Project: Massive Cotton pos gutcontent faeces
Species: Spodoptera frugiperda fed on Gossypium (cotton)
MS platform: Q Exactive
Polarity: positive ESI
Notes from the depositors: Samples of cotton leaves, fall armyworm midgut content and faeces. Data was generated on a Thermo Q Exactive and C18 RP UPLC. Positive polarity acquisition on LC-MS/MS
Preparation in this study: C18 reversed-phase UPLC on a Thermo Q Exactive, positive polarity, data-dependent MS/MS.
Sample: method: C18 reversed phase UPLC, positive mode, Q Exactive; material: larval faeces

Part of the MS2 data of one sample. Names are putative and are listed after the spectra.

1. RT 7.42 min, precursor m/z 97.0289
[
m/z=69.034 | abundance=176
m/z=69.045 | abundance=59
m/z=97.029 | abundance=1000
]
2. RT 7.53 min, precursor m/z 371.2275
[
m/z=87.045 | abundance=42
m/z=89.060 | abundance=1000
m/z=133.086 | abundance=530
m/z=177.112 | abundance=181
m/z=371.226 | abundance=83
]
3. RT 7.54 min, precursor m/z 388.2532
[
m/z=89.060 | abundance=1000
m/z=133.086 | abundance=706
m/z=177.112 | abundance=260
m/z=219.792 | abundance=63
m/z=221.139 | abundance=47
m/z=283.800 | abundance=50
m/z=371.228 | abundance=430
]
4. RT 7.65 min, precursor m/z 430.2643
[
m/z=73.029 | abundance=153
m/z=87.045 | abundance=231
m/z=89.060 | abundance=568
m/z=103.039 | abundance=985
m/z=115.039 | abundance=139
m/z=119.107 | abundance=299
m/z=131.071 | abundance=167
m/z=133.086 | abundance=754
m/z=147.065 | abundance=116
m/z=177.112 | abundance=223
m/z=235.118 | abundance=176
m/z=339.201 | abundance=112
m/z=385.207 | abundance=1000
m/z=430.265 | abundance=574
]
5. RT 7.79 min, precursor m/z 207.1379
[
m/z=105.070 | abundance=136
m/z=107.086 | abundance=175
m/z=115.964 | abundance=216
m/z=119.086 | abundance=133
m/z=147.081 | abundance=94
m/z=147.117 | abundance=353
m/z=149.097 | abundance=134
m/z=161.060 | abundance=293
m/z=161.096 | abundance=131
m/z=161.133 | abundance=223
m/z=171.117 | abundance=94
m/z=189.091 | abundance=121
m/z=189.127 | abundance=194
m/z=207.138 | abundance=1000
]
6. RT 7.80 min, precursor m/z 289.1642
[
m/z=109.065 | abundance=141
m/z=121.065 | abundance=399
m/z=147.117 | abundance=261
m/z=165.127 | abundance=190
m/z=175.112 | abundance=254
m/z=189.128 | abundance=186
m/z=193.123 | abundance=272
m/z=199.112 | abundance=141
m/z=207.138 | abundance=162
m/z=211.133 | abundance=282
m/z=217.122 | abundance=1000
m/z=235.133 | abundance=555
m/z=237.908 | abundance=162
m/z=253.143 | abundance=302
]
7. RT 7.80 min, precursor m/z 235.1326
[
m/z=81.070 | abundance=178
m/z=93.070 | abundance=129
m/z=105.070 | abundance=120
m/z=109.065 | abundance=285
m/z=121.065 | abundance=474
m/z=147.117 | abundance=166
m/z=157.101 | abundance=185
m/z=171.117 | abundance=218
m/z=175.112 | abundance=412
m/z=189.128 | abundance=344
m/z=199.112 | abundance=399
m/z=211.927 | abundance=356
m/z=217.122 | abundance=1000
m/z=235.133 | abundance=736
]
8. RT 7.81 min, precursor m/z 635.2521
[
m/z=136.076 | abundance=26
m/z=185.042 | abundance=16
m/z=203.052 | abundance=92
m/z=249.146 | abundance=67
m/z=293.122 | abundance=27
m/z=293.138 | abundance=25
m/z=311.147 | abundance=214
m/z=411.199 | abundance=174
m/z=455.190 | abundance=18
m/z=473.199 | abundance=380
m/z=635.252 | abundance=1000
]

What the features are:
1 (97.0289): Composition C5H5O2+; not identified further.
Possible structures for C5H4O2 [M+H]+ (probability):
- Furfural, O=Cc1ccco1 (0.14)
- none of these (0.86)
Peak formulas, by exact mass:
- 97.029 precursor
- 69.034 C4H5O+
2 (371.2275): Composition C16H35O9+; not identified further.
Peak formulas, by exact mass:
- 371.226 precursor
- 177.112 C8H17O4+
- 133.086 C6H13O3+
- 89.060 C4H9O2+
- 87.045 C4H7O2+
3 (388.2532): C16H34O9, seen as [M+NH4]+; assigned to Octaethylene glycol, OCCOCCOCCOCCOCCOCCOCCOCCO.
Possible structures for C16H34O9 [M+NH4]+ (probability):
- Octaethylene glycol, OCCOCCOCCOCCOCCOCCOCCOCCO (0.91)
- none of these (0.09)
Peak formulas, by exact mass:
- 371.228 C16H35O9+
- 177.112 C8H17O4+
- 133.086 C6H13O3+
- 89.060 C4H9O2+
4 (430.2643): Likely formula C18H36O10 ([M+NH4]+, ion C18H40NO10+).
Possible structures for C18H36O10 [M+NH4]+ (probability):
- CCOC(=O)COCCOCCOCCOCCOCCOCCOCCO (0.35)
- COC(=O)CCOCCOCCOCCOCCOCCOCCOCCO (0.13)
- none of these (0.52)
Peak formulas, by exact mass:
- 430.265 precursor
- 385.207 C16H33O10+
- 339.201 C15H31O8+
- 235.118 C10H19O6+
- 177.112 C8H17O4+
- 147.065 C6H11O4+
- 133.086 C6H13O3+
- 131.071 C6H11O3+
- 119.107 C6H15O2+
- 115.039 C5H7O3+
- 103.039 C4H7O3+
- 89.060 C4H9O2+
- 87.045 C4H7O2+
- 73.029 C3H5O2+
5 (207.1379): Composition C13H19O2+; not identified further.
Possible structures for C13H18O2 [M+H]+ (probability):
- CC1=CC2=CCC(C)(C)C2(O)CC(=O)C1 (0.09)
- CC(=O)C=C=C1C(C)=CC(O)CC1(C)C (0.03)
- 9-methyl-12-oxatetracyclo[7.2.1.15,8.01,5]tridecan-13-one, CC12CCC3(CCCC34CCC1C4=O)O2 (0.03)
- none of these (0.85)
Peak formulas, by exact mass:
- 207.138 precursor
- 189.127 C13H17O+
- 171.117 C13H15+
- 161.133 C12H17+
- 161.096 C11H13O+
- 149.097 C10H13O+
- 147.117 C11H15+
- 147.081 C10H11O+
- 119.086 C9H11+
- 107.086 C8H11+
- 105.070 C8H9+
6 (289.1642): Likely formula C14H24O6 ([M+H]+, ion C14H25O6+).
Possible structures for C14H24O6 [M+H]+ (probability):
- 3,10-dihydroxy-4,9-dimethyldodec-6-enedioic acid, CC(CC=CCC(C)C(O)CC(=O)O)C(O)CC(=O)O (0.22)
- none of these (0.78)
Peak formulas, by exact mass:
- 253.143 C14H21O4+
- 235.133 C14H19O3+
- 217.122 C14H17O2+
- 211.133 C12H19O3+
- 207.138 C13H19O2+
- 199.112 C14H15O+
- 193.123 C12H17O2+
- 189.128 C13H17O+
- 175.112 C12H15O+
- 165.127 C11H17O+
- 147.117 C11H15+
- 121.065 C8H9O+
- 109.065 C7H9O+
7 (235.1326): Composition C14H19O3+; not identified further. Possibly an in-source product of 6.
Peak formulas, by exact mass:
- 235.133 precursor
- 217.122 C14H17O2+
- 199.112 C14H15O+
- 189.128 C13H17O+
- 175.112 C12H15O+
- 171.117 C13H15+
- 157.101 C12H13+
- 147.117 C11H15+
- 121.065 C8H9O+
- 109.065 C7H9O+
- 105.070 C8H9+
- 93.070 C7H9+
- 81.070 C6H9+
8 (635.2521): Likely formula C26H44O16 ([M+Na]+, ion C26H44NaO16+).
Possible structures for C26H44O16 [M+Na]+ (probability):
- CC(CC=CCC(C)C(CC(=O)O)OC1OC(CO)C(O)C(O)C1O)C(CC(=O)O)OC1OC(CO)C(O)C(O)C1O (0.15)
- none of these (0.85)
Peak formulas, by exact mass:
- 635.252 precursor
- 473.199 C20H34NaO11+
- 455.190 C20H32NaO10+
- 411.199 C19H32NaO8+
- 311.147 C14H24NaO6+
- 293.122 C10H22NaO8+
- 203.052 C6H12NaO6+
- 185.042 C6H10NaO5+
